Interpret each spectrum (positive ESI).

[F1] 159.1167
159.1168	100	C12H15+ precursor
131.0855	16	C10H11+ (C2H4 lost)
144.0934	11	C11H12+•
117.0698	9	C9H9+ (C3H6 lost)
105.0699	6	C8H9+ (C4H6 lost)
119.0856	3	C9H11+ (C3H4 lost)
129.0697	2	C10H9+ (C2H6 lost)
157.1013	2
67.0546	2	C5H7+ (C7H8 lost)
130.0775	2	C10H10+•
91.0543	2	C7H7+ (C5H8 lost)
81.0700	1	C6H9+ (C6H6 lost)
79.0543	1	C6H7+ (C6H8 lost)
115.0543	1
93.0698	1
Interpretation: The ion is C12H15+. Observed at 5.0 min.

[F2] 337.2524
209.1324	100	C16H17+ (C8H16O lost)
337.2513	84	C24H33O+ precursor
319.2426	57	C24H31+ (H2O lost)
227.1431	55	C16H19O+ (C8H14 lost)
223.1475	9	C17H19+ (C7H14O lost)
293.2261	8	C22H29+ (C2H4O lost)
81.0700	7	C6H9+
171.1163	7	C13H15+ (C11H18O lost)
183.1169	6	C14H15+ (C10H18O lost)
225.1638	6	C17H21+ (C7H12O lost)
199.1488	6	C15H19+ (C9H14O lost)
95.0854	5	C7H11+
119.0856	5	C9H11+
93.0698	5	C7H9+
157.1011	5	C12H13+ (C12H20O lost)
169.1010	5	C13H13+ (C11H20O lost)
85.0648	5	C5H9O+
145.1012	5	C11H13+ (C13H20O lost)
99.0803	5	C6H11O+
187.1116	5	C13H15O+ (C11H18 lost)
71.0857	5	C5H11+
105.0698	5	C8H9+
211.1480	5	C16H19+ (C8H14O lost)
205.1217	5
185.1322	4	C14H17+ (C10H16O lost)
241.1589	4	C17H21O+ (C7H12 lost)
237.1638	4	C18H21+ (C6H12O lost)
301.2166	4
159.1169	4
107.0852	4
227.1796	4
109.1013	3
143.0854	3
121.1013	3
67.0545	3
189.1640	3
Interpretation: Best ion formula, uncertain: C24H33O+. Observed at 5.0 min.

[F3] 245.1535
145.1011	100	C11H13+ (C5H8O2 lost)
185.1324	89	C14H17+ (C2H4O2 lost)
157.1012	64	C12H13+ (C4H8O2 lost)
199.1480	37	C15H19+ (CH2O2 lost)
183.1167	36	C14H15+ (C2H6O2 lost)
227.1430	29	C16H19O+ (H2O lost)
245.1535	25	C16H21O2+ precursor
209.1324	24	C16H17+ (2 H2O lost)
101.0597	23	C5H9O2+ (C11H12 lost)
55.0547	22	C4H7+ (C12H14O2 lost)
119.0856	21	C9H11+ (C7H10O2 lost)
171.1167	16	C13H15+ (C3H6O2 lost)
143.0855	15	C11H11+ (C5H10O2 lost)
83.0493	11	C5H7O+ (C11H14O lost)
185.0970	10	C13H13O+ (C3H8O lost)
131.0855	9	C10H11+ (C6H10O2 lost)
169.1010	7	C13H13+ (C3H8O2 lost)
144.0936	6
117.0698	5	C9H9+ (C7H12O2 lost)
159.1167	5	C12H15+ (C4H6O2 lost)
170.1093	5
59.0495	5	C3H7O+ (C13H14O lost)
105.0698	4	C8H9+ (C8H12O2 lost)
121.0648	4	C8H9O+ (C8H12O lost)
93.0700	4	C7H9+ (C9H12O2 lost)
194.1088	4
129.0699	4
133.1010	4
142.0777	3
91.0544	3
224.1242	3
55.0182	3
155.0854	3
156.0932	2
227.1778	2
199.2237	2
Interpretation: The ion is C16H21O2+. Observed at 5.0 min.

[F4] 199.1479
199.1480	100	C15H19+ precursor
157.1011	28	C12H13+ (C3H6 lost)
143.0855	11	C11H11+ (C4H8 lost)
171.1165	10	C13H15+ (C2H4 lost)
105.0698	4	C8H9+ (C7H10 lost)
184.1246	4	C14H16+•
119.0854	3	C9H11+ (C6H8 lost)
145.1010	3	C11H13+ (C4H6 lost)
93.0701	3	C7H9+ (C8H10 lost)
131.0858	3	C10H11+ (C5H8 lost)
129.0698	3	C10H9+ (C5H10 lost)
69.0701	2	C5H9+ (C10H10 lost)
55.0548	2	C4H7+ (C11H12 lost)
81.0700	2	C6H9+ (C9H10 lost)
170.1098	2
158.1541	2
156.0940	2
67.0545	1	C5H7+ (C10H12 lost)
181.1006	1
142.0776	1
151.1339	1
63.0663	1
72.0218	1
Interpretation: The ion is C15H19+. Observed at 5.0 min.

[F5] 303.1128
144.0443	100	C9H6NO+ (C10H9NO lost)
158.0600	28	C10H8NO+ (C9H7NO lost)
303.1129	22	C19H15N2O2+ precursor
186.0549	11	C11H8NO2+ (C8H7N lost)
244.1332	7
188.0706	3
Interpretation: C19H15N2O2+; most likely C19H14N2O2 as [M+H]+. No structure assigned. Observed at 5.0 min.
Chance of each structure for C19H14N2O2 [M+H]+: 3-phenyl-5-[(3-phenyl-1,2-oxazol-5-yl)methyl]-1,2-oxazole, c1ccc(-c2cc(Cc3cc(-c4ccccc4)no3)on2)cc1 9% | Xanthocillin-X monomethylether, [C-]#[N+]C(=Cc1ccc(O)cc1)C(=Cc1ccc(OC)cc1)[N+]#[C-] 3% | not listed 88%

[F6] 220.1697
105.0698	100	C8H9+ (C6H13NO lost)
220.1694	52	C14H22NO+ precursor
122.0963	52	C8H12N+ (C6H10O lost)
88.1121	36	C5H14N+ (C9H8O lost)
71.0858	11	C5H11+ (C9H11NO lost)
99.0801	4	C6H11O+ (C8H11N lost)
116.1071	3
91.0544	2
Interpretation: C14H22NO+; most likely C14H21NO as [M+H]+. No structure assigned. Observed at 5.1 min.

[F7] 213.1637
213.1636	100	C16H21+ precursor
157.1011	17	C12H13+ (C4H8 lost)
171.1168	14	C13H15+ (C3H6 lost)
119.0854	12	C9H11+ (C7H10 lost)
105.0698	10	C8H9+ (C8H12 lost)
143.0854	7	C11H11+ (C5H10 lost)
145.1011	7	C11H13+ (C5H8 lost)
133.1010	6	C10H13+ (C6H8 lost)
95.0854	5	C7H11+ (C9H10 lost)
131.0854	5	C10H11+ (C6H10 lost)
93.0697	5	C7H9+ (C9H12 lost)
185.1322	4	C14H17+ (C2H4 lost)
107.0854	4	C8H11+ (C8H10 lost)
109.1013	3	C8H13+ (C8H8 lost)
81.0702	3	C6H9+ (C10H12 lost)
159.1167	3	C12H15+ (C4H6 lost)
91.0544	3	C7H7+ (C9H14 lost)
129.0698	2	C10H9+ (C6H12 lost)
198.1401	2	C15H18+•
121.1011	2	C9H13+ (C7H8 lost)
69.0702	2	C5H9+ (C11H12 lost)
117.0697	2	C9H9+ (C7H12 lost)
83.0855	1	C6H11+ (C10H10 lost)
79.0544	1	C6H7+ (C10H14 lost)
184.1245	1
147.1168	1	C11H15+ (C5H6 lost)
67.0546	1	C5H7+ (C11H14 lost)
142.0777	1
169.1007	1	C13H13+ (C3H8 lost)
55.0547	1	C4H7+ (C12H14 lost)
170.1095	1
156.0939	1
141.0541	1
183.1165	1
Interpretation: The ion is C16H21+. Observed at 5.0 min.

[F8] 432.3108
121.0648	100	C8H9O+
138.0911	34	C8H12NO+
414.3015	15	C26H40NO3+ (H2O lost)
277.2164	7	C18H29O2+ (C8H13NO2 lost)
93.0700	5	C7H9+
81.0700	5	C6H9+
295.2275	5	C18H31O3+ (C8H11NO lost)
141.1272	4	C9H17O+
71.0859	4	C5H11+
312.2533	4
169.1224	3
67.0546	3
107.0855	3
354.1645	3
244.8603	3
429.2836	3
Interpretation: The ion is C26H42NO4+. Observed at 5.0 min.

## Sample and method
Source given for the study: environmental samples
Acquired on: Q Exactive
Study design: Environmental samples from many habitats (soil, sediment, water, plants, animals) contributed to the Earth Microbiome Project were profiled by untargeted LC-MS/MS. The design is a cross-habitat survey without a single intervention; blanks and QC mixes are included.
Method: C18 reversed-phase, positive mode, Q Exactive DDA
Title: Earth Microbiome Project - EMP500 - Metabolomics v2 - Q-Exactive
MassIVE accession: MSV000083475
